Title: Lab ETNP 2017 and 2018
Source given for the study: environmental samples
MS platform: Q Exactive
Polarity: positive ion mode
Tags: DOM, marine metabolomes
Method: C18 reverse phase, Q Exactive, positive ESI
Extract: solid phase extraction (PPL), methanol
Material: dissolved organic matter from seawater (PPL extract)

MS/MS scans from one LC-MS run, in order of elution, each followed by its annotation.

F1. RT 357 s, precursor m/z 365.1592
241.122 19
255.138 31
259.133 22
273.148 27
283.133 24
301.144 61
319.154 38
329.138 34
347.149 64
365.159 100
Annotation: The ion is C19H25O7+.
Fragment ions: 241.122: C16H17O2+; 255.138: C17H19O2+; 259.133: C16H19O3+; 273.148: C17H21O3+ loss of C2H4O4; 283.133: C18H19O3+ loss of CH6O4; 301.144: C18H21O4+ loss of CH2O2 + H2O; 319.154: C18H23O5+ loss of CH2O2; 329.138: C19H21O5+ loss of 2 H2O; 347.149: C19H23O6+ loss of H2O; 365.159: C19H25O7+ precursor

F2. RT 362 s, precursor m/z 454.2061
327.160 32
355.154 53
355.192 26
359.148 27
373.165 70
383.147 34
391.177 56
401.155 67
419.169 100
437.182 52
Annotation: C22H32NO9+; most likely C22H28O9 as [M+NH4]+. No structure assigned.
Fragment ions: 327.160: C20H23O4+; 355.154: C21H23O5+ loss of CH9NO4; 359.148: C20H23O6+ loss of C2H9NO3; 373.165: C21H25O6+ loss of CH7NO3; 419.169: C22H27O8+ loss of H2O + NH3; 437.182: C22H29O9+ loss of NH3

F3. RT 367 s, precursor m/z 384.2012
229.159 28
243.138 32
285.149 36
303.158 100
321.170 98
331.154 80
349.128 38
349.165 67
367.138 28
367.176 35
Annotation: C19H30NO7+; most likely C19H26O7 as [M+NH4]+. No structure assigned.
Fragment ions: 229.159: C16H21O+; 243.138: C16H19O2+; 285.149: C18H21O3+ loss of CH9NO4; 303.158: C18H23O4+ loss of CH7NO3; 321.170: C18H25O5+ loss of CH5NO2; 331.154: C19H23O5+ loss of 2 H2O + NH3; 349.165: C19H25O6+ loss of H2O + NH3; 367.176: C19H27O7+ loss of NH3

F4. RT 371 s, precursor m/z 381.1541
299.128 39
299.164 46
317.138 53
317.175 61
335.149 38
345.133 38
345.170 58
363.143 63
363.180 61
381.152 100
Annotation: C19H25O8+; most likely C19H24O8 as [M+H]+. No structure assigned.
Fragment ions: 299.128: C18H19O4+ loss of CH6O4; 317.138: C18H21O5+ loss of CH2O2 + H2O; 335.149: C18H23O6+ loss of CH2O2; 345.133: C19H21O6+ loss of 2 H2O; 363.143: C19H23O7+ loss of H2O; 381.152: C19H25O8+ precursor

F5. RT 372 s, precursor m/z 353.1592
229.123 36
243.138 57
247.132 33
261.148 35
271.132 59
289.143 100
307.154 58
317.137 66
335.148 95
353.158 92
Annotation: C18H25O7+; most likely C18H24O7 as [M+H]+. No structure assigned.
Fragment ions: 229.123: C15H17O2+; 243.138: C16H19O2+; 247.132: C15H19O3+; 261.148: C16H21O3+ loss of C2H4O4; 271.132: C17H19O3+ loss of CH6O4; 289.143: C17H21O4+ loss of CH2O2 + H2O; 307.154: C17H23O5+ loss of CH2O2; 317.137: C18H21O5+ loss of 2 H2O; 335.148: C18H23O6+ loss of H2O; 353.158: C18H25O7+ precursor
Chance of each structure for C18H24O7 [M+H]+: CC1C(=O)OC2CC34C5CC(C(C)(C)C)C3C(O)OC4(C(=O)O5)C21O, p=0.08; CC(=O)C1=C(C(=O)O)OC2C(O)C3(O)CCCCC3C(C)(C1=O)C2C, p=0.03; other, p=0.89

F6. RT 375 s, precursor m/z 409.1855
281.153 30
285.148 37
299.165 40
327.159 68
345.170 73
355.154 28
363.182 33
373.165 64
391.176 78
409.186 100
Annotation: The ion is C21H29O8+. Likely class: Prenol lipids.
Fragment ions: 281.153: C19H21O2+; 285.148: C18H21O3+; 299.165: C19H23O3+; 327.159: C20H23O4+ loss of CH6O4; 345.170: C20H25O5+ loss of CH2O2 + H2O; 355.154: C21H23O5+ loss of 3 H2O; 373.165: C21H25O6+ loss of 2 H2O; 391.176: C21H27O7+ loss of H2O; 409.186: C21H29O8+ precursor

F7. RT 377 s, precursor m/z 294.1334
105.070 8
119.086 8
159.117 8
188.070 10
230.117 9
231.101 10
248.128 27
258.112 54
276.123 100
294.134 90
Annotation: The ion is C15H20NO5+.
Fragment ions: 105.070: C8H9+; 119.086: C9H11+; 159.117: C12H15+; 188.070: C11H10NO2+; 230.117: C14H16NO2+ loss of CH2O2 + H2O; 231.101: C14H15O3+ loss of CH5NO2; 248.128: C14H18NO3+ loss of CH2O2; 258.112: C15H16NO3+ loss of 2 H2O; 276.123: C15H18NO4+ loss of H2O; 294.134: C15H20NO5+ precursor

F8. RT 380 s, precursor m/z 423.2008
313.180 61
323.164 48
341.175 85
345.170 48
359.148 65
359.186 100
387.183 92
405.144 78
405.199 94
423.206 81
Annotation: The ion is C22H31O8+. This ion alone may not settle the call.
Fragment ions: 313.180: C20H25O3+; 323.164: C21H23O3+; 341.175: C21H25O4+ loss of CH6O4; 345.170: C20H25O5+ loss of C2H6O3; 359.148: C20H23O6+ loss of C2H8O2; 359.186: C21H27O5+ loss of CH2O2 + H2O; 423.206: C22H31O8+ precursor

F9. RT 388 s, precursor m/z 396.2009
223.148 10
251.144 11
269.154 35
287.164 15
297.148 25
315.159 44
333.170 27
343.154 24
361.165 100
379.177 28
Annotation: C20H30NO7+; most likely C20H26O7 as [M+NH4]+. No structure assigned.
Fragment ions: 223.148: C17H19+; 251.144: C18H19O+; 269.154: C18H21O2+; 287.164: C18H23O3+; 297.148: C19H21O3+ loss of CH9NO4; 315.159: C19H23O4+ loss of CH7NO3; 333.170: C19H25O5+ loss of CH5NO2; 343.154: C20H23O5+ loss of 2 H2O + NH3; 361.165: C20H25O6+ loss of H2O + NH3

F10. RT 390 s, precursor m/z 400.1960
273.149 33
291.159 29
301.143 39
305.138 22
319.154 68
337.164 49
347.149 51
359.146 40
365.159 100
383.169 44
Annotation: C19H30NO8+; most likely C19H26O8 as [M+NH4]+. No structure assigned.
Fragment ions: 273.149: C17H21O3+; 291.159: C17H23O4+; 301.143: C18H21O4+ loss of CH9NO4; 305.138: C17H21O5+ loss of C2H9NO3; 319.154: C18H23O5+ loss of CH7NO3; 337.164: C18H25O6+ loss of CH5NO2; 347.149: C19H23O6+ loss of 2 H2O + NH3; 365.159: C19H25O7+ loss of H2O + NH3; 383.169: C19H27O8+ loss of NH3

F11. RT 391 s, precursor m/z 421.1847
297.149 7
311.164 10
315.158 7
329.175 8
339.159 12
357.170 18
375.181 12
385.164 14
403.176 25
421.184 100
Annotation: C22H29O8+; most likely C22H28O8 as [M+H]+. No structure assigned.
Fragment ions: 297.149: C19H21O3+; 311.164: C20H23O3+; 315.158: C19H23O4+; 329.175: C20H25O4+ loss of C2H4O4; 339.159: C21H23O4+ loss of CH6O4; 357.170: C21H25O5+ loss of CH2O2 + H2O; 375.181: C21H27O6+ loss of CH2O2; 385.164: C22H25O6+ loss of 2 H2O; 403.176: C22H27O7+ loss of H2O; 421.184: C22H29O8+ precursor

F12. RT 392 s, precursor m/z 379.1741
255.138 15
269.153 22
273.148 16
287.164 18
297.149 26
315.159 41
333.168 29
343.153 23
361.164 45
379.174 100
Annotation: The ion is C20H27O7+.
Fragment ions: 255.138: C17H19O2+; 269.153: C18H21O2+; 273.148: C17H21O3+; 287.164: C18H23O3+ loss of C2H4O4; 297.149: C19H21O3+ loss of CH6O4; 315.159: C19H23O4+ loss of CH2O2 + H2O; 333.168: C19H25O5+ loss of CH2O2; 343.153: C20H23O5+ loss of 2 H2O; 361.164: C20H25O6+ loss of H2O; 379.174: C20H27O7+ precursor

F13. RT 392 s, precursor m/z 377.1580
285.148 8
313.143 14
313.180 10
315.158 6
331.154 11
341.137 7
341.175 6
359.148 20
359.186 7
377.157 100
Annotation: The ion is C20H25O7+.
Fragment ions: 285.148: C18H21O3+ loss of C2H4O4; 313.143: C19H21O4+ loss of CH2O2 + H2O; 331.154: C19H23O5+ loss of CH2O2; 341.137: C20H21O5+ loss of 2 H2O; 359.148: C20H23O6+ loss of H2O; 377.157: C20H25O7+ precursor

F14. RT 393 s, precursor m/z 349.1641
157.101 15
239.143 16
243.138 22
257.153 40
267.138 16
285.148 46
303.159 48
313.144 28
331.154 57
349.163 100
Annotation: The ion is C19H25O6+.
Fragment ions: 157.101: C12H13+; 239.143: C17H19O+; 243.138: C16H19O2+; 257.153: C17H21O2+ loss of C2H4O4; 267.138: C18H19O2+ loss of CH6O4; 285.148: C18H21O3+ loss of CH2O2 + H2O; 303.159: C18H23O4+ loss of CH2O2; 313.144: C19H21O4+ loss of 2 H2O; 331.154: C19H23O5+ loss of H2O; 349.163: C19H25O6+ precursor

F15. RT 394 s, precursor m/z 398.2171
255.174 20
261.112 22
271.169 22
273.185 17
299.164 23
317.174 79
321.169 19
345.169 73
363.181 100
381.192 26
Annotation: C20H32NO7+; most likely C20H28O7 as [M+NH4]+. No structure assigned.
Fragment ions: 255.174: C18H23O+; 271.169: C18H23O2+; 273.185: C18H25O2+; 299.164: C19H23O3+ loss of CH9NO4; 317.174: C19H25O4+ loss of CH7NO3; 321.169: C18H25O5+ loss of C2H7NO2; 345.169: C20H25O5+ loss of 2 H2O + NH3; 363.181: C20H27O6+ loss of H2O + NH3; 381.192: C20H29O7+ loss of NH3

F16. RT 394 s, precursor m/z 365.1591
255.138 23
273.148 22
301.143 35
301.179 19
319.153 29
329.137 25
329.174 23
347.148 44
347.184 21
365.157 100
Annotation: Unassigned.

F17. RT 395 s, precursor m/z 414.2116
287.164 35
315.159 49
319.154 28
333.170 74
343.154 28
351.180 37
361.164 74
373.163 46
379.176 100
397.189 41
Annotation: C20H32NO8+; most likely C20H28O8 as [M+NH4]+. No structure assigned.
Fragment ions: 287.164: C18H23O3+; 315.159: C19H23O4+ loss of CH9NO4; 319.154: C18H23O5+ loss of C2H9NO3; 333.170: C19H25O5+ loss of CH7NO3; 343.154: C20H23O5+ loss of H9NO3; 351.180: C19H27O6+ loss of CH5NO2; 361.164: C20H25O6+ loss of 2 H2O + NH3; 379.176: C20H27O7+ loss of H2O + NH3

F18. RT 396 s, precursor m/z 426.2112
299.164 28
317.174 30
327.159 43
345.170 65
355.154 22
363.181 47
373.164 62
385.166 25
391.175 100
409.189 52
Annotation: C21H32NO8+; most likely C21H28O8 as [M+NH4]+. No structure assigned.
Fragment ions: 299.164: C19H23O3+; 317.174: C19H25O4+; 327.159: C20H23O4+ loss of CH9NO4; 345.170: C20H25O5+ loss of CH7NO3; 355.154: C21H23O5+ loss of H9NO3; 363.181: C20H27O6+ loss of CH5NO2; 373.164: C21H25O6+ loss of 2 H2O + NH3; 391.175: C21H27O7+ loss of H2O + NH3

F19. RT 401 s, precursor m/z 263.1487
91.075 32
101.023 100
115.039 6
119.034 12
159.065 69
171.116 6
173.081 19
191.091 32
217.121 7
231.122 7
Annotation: C12H23O6+; most likely C12H22O6 as [M+H]+. No structure assigned.
Fragment ions: 91.075: C4H11O2+; 101.023: C4H5O3+; 115.039: C5H7O3+; 119.034: C4H7O4+; 159.065: C7H11O4+; 173.081: C8H13O4+ loss of C4H10O2; 191.091: C8H15O5+ loss of C4H8O; 231.122: C11H19O5+ loss of CH4O
Chance of each structure for C12H22O6 [M+H]+: bis(2-methoxypropyl) butanedioate, COC(C)COC(=O)CCC(=O)OCC(C)OC, p=0.09; bis(3-methoxypropyl) butanedioate, COCCCOC(=O)CCC(=O)OCCCOC (in silico), p=0.06; bis(1-methoxypropan-2-yl) butanedioate, COCC(C)OC(=O)CCC(=O)OC(C)COC (in silico), p=0.03; other, p=0.82

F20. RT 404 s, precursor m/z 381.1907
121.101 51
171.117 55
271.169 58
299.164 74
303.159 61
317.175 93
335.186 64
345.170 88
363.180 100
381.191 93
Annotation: C20H29O7+; most likely C20H28O7 as [M+H]+. No structure assigned.
Fragment ions: 121.101: C9H13+; 171.117: C13H15+; 271.169: C18H23O2+; 299.164: C19H23O3+ loss of CH6O4; 303.159: C18H23O4+ loss of C2H6O3; 317.175: C19H25O4+ loss of CH2O2 + H2O; 335.186: C19H27O5+ loss of CH2O2; 345.170: C20H25O5+ loss of 2 H2O; 363.180: C20H27O6+ loss of H2O; 381.191: C20H29O7+ precursor

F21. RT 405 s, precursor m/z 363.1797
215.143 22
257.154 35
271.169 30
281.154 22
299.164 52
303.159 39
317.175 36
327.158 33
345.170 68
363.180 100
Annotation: The ion is C20H27O6+.
Fragment ions: 215.143: C15H19O+; 257.154: C17H21O2+; 271.169: C18H23O2+ loss of C2H4O4; 281.154: C19H21O2+ loss of CH6O4; 299.164: C19H23O3+ loss of CH2O2 + H2O; 303.159: C18H23O4+ loss of C2H4O2; 317.175: C19H25O4+ loss of CH2O2; 327.158: C20H23O4+ loss of 2 H2O; 345.170: C20H25O5+ loss of H2O; 363.180: C20H27O6+ precursor

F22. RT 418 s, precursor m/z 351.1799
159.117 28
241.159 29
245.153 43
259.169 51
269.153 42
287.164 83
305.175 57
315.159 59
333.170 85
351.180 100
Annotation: C19H27O6+; most likely C19H26O6 as [M+H]+. No structure assigned.
Fragment ions: 159.117: C12H15+; 241.159: C17H21O+; 245.153: C16H21O2+; 259.169: C17H23O2+ loss of C2H4O4; 269.153: C18H21O2+ loss of CH6O4; 287.164: C18H23O3+ loss of CH2O2 + H2O; 305.175: C18H25O4+ loss of CH2O2; 315.159: C19H23O4+ loss of 2 H2O; 333.170: C19H25O5+ loss of H2O; 351.180: C19H27O6+ precursor

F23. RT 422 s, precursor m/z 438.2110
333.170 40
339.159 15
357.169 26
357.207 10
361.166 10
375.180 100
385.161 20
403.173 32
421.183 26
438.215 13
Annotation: C22H32NO8+; most likely C22H28O8 as [M+NH4]+. No structure assigned.
Fragment ions: 333.170: C19H25O5+; 339.159: C21H23O4+ loss of CH9NO4; 357.169: C21H25O5+ loss of CH7NO3; 361.166: C20H25O6+ loss of C2H7NO2; 375.180: C21H27O6+ loss of CH5NO2; 438.215: C22H32NO8+ precursor

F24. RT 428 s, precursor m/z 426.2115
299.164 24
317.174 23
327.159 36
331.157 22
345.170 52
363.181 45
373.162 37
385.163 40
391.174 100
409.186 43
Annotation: C21H32NO8+; most likely C21H28O8 as [M+NH4]+. No structure assigned.
Fragment ions: 299.164: C19H23O3+; 317.174: C19H25O4+; 327.159: C20H23O4+ loss of CH9NO4; 345.170: C20H25O5+ loss of CH7NO3; 363.181: C20H27O6+ loss of CH5NO2; 391.174: C21H27O7+ loss of H2O + NH3; 409.186: C21H29O8+ loss of NH3

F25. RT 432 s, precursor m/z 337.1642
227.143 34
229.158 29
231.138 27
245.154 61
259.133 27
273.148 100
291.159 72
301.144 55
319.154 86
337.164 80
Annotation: C18H25O6+; most likely C18H24O6 as [M+H]+. No structure assigned.
Fragment ions: 227.143: C16H19O+; 229.158: C16H21O+; 231.138: C15H19O2+; 245.154: C16H21O2+ loss of C2H4O4; 259.133: C16H19O3+ loss of C2H6O3; 273.148: C17H21O3+ loss of CH2O2 + H2O; 291.159: C17H23O4+ loss of CH2O2; 301.144: C18H21O4+ loss of 2 H2O; 319.154: C18H23O5+ loss of H2O; 337.164: C18H25O6+ precursor

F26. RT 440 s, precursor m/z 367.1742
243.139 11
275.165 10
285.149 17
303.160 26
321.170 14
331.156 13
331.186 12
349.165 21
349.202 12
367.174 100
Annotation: C19H27O7+; most likely C19H26O7 as [M+H]+. No structure assigned.
Fragment ions: 243.139: C16H19O2+; 275.165: C17H23O3+ loss of C2H4O4; 285.149: C18H21O3+ loss of CH6O4; 303.160: C18H23O4+ loss of CH2O2 + H2O; 321.170: C18H25O5+ loss of CH2O2; 349.165: C19H25O6+ loss of H2O; 367.174: C19H27O7+ precursor

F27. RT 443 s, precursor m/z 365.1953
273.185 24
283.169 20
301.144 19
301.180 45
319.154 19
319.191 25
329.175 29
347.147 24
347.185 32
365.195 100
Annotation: C20H29O6+; most likely C20H28O6 as [M+H]+. No structure assigned.
Fragment ions: 273.185: C18H25O2+ loss of C2H4O4; 283.169: C19H23O2+ loss of CH6O4; 301.144: C18H21O4+ loss of C2H8O2; 301.180: C19H25O3+ loss of CH2O2 + H2O; 319.154: C18H23O5+ loss of C2H6O; 319.191: C19H27O4+ loss of CH2O2; 329.175: C20H25O4+ loss of 2 H2O; 347.185: C20H27O5+ loss of H2O; 365.195: C20H29O6+ precursor

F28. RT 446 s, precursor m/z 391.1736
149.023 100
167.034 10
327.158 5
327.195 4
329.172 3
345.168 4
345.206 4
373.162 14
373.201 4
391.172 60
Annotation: No confident match or formula.

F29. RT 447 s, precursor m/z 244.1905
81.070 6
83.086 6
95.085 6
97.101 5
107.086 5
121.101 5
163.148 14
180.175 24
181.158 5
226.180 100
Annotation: C13H26NO3+; most likely C13H25NO3 as [M+H]+. No structure assigned. Likely class: Fatty Acyls.
Fragment ions: 81.070: C6H9+; 83.086: C6H11+; 95.085: C7H11+; 97.101: C7H13+; 107.086: C8H11+; 121.101: C9H13+; 163.148: C12H19+ loss of CH7NO3; 180.175: C12H22N+ loss of CH2O2 + H2O; 181.158: C12H21O+ loss of CH5NO2; 226.180: C13H24NO2+ loss of H2O
Chance of each structure for C13H25NO3 [M+H]+: 13-amino-13-oxotridecanoic acid, NC(=O)CCCCCCCCCCCC(=O)O (in silico), p=0.21; other, p=0.79

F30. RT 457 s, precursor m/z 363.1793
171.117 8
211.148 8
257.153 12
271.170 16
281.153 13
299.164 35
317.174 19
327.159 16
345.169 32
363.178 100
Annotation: C20H27O6+; most likely C20H26O6 as [M+H]+. No structure assigned.
Fragment ions: 171.117: C13H15+; 211.148: C16H19+; 257.153: C17H21O2+; 271.170: C18H23O2+ loss of C2H4O4; 281.153: C19H21O2+ loss of CH6O4; 299.164: C19H23O3+ loss of CH2O2 + H2O; 317.174: C19H25O4+ loss of CH2O2; 327.159: C20H23O4+ loss of 2 H2O; 345.169: C20H25O5+ loss of H2O; 363.178: C20H27O6+ precursor

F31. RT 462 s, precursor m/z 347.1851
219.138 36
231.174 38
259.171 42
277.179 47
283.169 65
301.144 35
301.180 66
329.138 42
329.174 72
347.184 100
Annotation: The ion is C20H27O5+.
Fragment ions: 219.138: C14H19O2+; 231.174: C16H23O+; 277.179: C17H25O3+ loss of C3H2O2; 283.169: C19H23O2+ loss of CH2O2 + H2O; 301.144: C18H21O4+ loss of C2H6O; 301.180: C19H25O3+ loss of CH2O2; 329.174: C20H25O4+ loss of H2O; 347.184: C20H27O5+ precursor

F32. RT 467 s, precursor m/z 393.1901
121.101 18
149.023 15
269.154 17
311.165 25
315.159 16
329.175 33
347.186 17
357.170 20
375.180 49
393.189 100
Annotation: C21H29O7+; most likely C21H28O7 as [M+H]+. No structure assigned.
Fragment ions: 121.101: C9H13+; 149.023: C8H5O3+; 269.154: C18H21O2+; 311.165: C20H23O3+ loss of CH6O4; 315.159: C19H23O4+ loss of C2H6O3; 329.175: C20H25O4+ loss of CH2O2 + H2O; 347.186: C20H27O5+ loss of CH2O2; 357.170: C21H25O5+ loss of 2 H2O; 375.180: C21H27O6+ loss of H2O; 393.189: C21H29O7+ precursor

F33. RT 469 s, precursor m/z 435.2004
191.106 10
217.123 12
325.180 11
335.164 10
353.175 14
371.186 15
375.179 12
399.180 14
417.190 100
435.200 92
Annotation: The ion is C23H31O8+.
Fragment ions: 191.106: C12H15O2+; 217.123: C14H17O2+; 325.180: C21H25O3+; 335.164: C22H23O3+; 353.175: C22H25O4+ loss of CH6O4; 371.186: C22H27O5+ loss of CH2O2 + H2O; 375.179: C21H27O6+ loss of C2H4O2; 399.180: C23H27O6+ loss of 2 H2O; 417.190: C23H29O7+ loss of H2O; 435.200: C23H31O8+ precursor

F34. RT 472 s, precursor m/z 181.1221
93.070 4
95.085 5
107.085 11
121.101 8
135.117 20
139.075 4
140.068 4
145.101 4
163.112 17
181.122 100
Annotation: [M+H]+ of Dihydroactinidiolide (C11H16O2); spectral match. C1CC(C)(C)C2=CC(=O)OC2(C)C1. (Benzofurans).
Fragment ions: 93.070: C7H9+ loss of C4H8O2; 95.085: C7H11+ loss of C4H6O2; 107.085: C8H11+ loss of C3H6O2; 121.101: C9H13+ loss of C2H4O2; 135.117: C10H15+ loss of CH2O2; 139.075: C8H11O2+ loss of C3H6; 145.101: C11H13+ loss of 2 H2O; 163.112: C11H15O+ loss of H2O; 181.122: C11H17O2+ precursor

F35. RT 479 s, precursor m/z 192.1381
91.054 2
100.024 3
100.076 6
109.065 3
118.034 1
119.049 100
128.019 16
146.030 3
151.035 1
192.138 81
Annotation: The ion is C12H18NO+. Likely class: Benzene and substituted derivatives.
Fragment ions: 100.076: C5H10NO+ loss of C7H8; 119.049: C8H7O+ loss of C4H11N; 192.138: C12H18NO+ precursor

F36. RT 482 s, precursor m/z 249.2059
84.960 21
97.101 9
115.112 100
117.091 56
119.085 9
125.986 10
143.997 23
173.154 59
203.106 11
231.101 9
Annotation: C13H29O4+; most likely C13H28O4 as [M+H]+. No structure assigned. Likely class: Organooxygen compounds.
Fragment ions: 97.101: C7H13+; 115.112: C7H15O+; 117.091: C6H13O2+; 119.085: C9H11+; 173.154: C10H21O2+ loss of C3H8O2

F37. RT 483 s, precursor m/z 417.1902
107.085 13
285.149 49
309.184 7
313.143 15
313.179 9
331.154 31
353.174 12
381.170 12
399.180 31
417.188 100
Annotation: The ion is C23H29O7+.
Fragment ions: 107.085: C8H11+; 285.149: C18H21O3+; 309.184: C21H25O2+; 313.143: C19H21O4+; 313.179: C20H25O3+; 331.154: C19H23O5+ loss of C4H6O2; 353.174: C22H25O4+ loss of CH2O2 + H2O; 381.170: C23H25O5+ loss of 2 H2O; 399.180: C23H27O6+ loss of H2O; 417.188: C23H29O7+ precursor

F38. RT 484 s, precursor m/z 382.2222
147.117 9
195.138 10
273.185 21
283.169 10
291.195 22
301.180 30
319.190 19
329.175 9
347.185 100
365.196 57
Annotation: C20H32NO6+; most likely C20H28O6 as [M+NH4]+. No structure assigned.
Fragment ions: 147.117: C11H15+; 195.138: C12H19O2+; 273.185: C18H25O2+; 283.169: C19H23O2+ loss of CH9NO4; 291.195: C18H27O3+ loss of C2H5NO3; 301.180: C19H25O3+ loss of CH7NO3; 319.190: C19H27O4+ loss of CH5NO2; 329.175: C20H25O4+ loss of 2 H2O + NH3; 347.185: C20H27O5+ loss of H2O + NH3; 365.196: C20H29O6+ loss of NH3
